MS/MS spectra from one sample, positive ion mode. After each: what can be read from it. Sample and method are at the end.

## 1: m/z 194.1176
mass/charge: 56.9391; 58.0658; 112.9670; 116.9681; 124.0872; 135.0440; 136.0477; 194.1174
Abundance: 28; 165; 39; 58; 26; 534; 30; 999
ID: The ion is C11H16NO2+. (p = 0.99). Observed at 8.6 min.
Candidates, with the chance of each: 0.23 (3-carboxyphenyl)methyl-trimethylazanium, C[N+](C)(C)Cc1cccc(C(=O)O)c1 as [M]+; 0.21 (4-carboxyphenyl)methyl-trimethylazanium, C[N+](C)(C)Cc1ccc(C(=O)O)cc1 as [M]+; 0.05 1,3-Benzodioxolylbutanamine, CCC(N)Cc1ccc2c(c1)OCO2 as [M+H]+; 0.51 not listed
Peak formulas, by exact mass: 58.0658 C3H8N+; 135.0440 C8H7O2+ (C3H9N lost); 194.1174 C11H16NO2+ precursor

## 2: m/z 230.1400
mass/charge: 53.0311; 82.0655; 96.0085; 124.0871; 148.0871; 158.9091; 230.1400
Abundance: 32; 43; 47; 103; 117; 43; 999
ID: The ion is C12H16N5+. (p = 0.91). Observed at 8.0 min.
Peak formulas, by exact mass: 82.0655 C5H8N+; 124.0871 C6H10N3+; 148.0871 C8H10N3+ (C4H6N2 lost); 230.1400 C12H16N5+ precursor

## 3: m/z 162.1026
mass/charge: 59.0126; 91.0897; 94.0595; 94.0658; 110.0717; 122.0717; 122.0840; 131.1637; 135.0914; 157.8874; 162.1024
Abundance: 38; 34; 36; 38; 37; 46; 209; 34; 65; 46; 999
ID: The ion is C9H12N3+. (p = 0.99). Observed at 11.7 min.
Peak formulas, by exact mass: 94.0658 C6H8N+ (C3H4N2 lost); 110.0717 C5H8N3+ (C4H4 lost); 122.0717 C6H8N3+ (C3H4 lost); 122.0840 C7H10N2+•; 135.0914 C8H11N2+ (HCN lost); 162.1024 C9H12N3+ precursor

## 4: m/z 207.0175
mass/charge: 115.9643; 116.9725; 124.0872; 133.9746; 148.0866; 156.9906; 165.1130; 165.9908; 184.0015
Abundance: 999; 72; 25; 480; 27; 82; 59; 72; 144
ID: Unknown. Observed at 8.6 min.

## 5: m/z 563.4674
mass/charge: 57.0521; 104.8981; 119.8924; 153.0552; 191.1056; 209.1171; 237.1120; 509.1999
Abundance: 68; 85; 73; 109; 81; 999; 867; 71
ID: Likely formula C35H62O5 ([M+H]+, ion C35H63O5+). (p = 0.94). Observed at 10.2 min.
Peak formulas, by exact mass: 153.0552 C8H9O3+; 209.1171 C12H17O3+; 237.1120 C13H17O4+

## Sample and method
MS platform: Q Exactive
Study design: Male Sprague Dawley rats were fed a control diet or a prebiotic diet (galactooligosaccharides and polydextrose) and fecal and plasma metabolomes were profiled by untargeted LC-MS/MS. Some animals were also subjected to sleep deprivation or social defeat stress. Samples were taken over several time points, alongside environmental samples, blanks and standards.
Run details: strain: Sprague Dawley; extract: methanol-water methanol-water (1:1); run type: medium control; method: C18 reverse phase, positive mode, Q Exactive
Data set: ONR Primary - Stool and Plasma
Tags: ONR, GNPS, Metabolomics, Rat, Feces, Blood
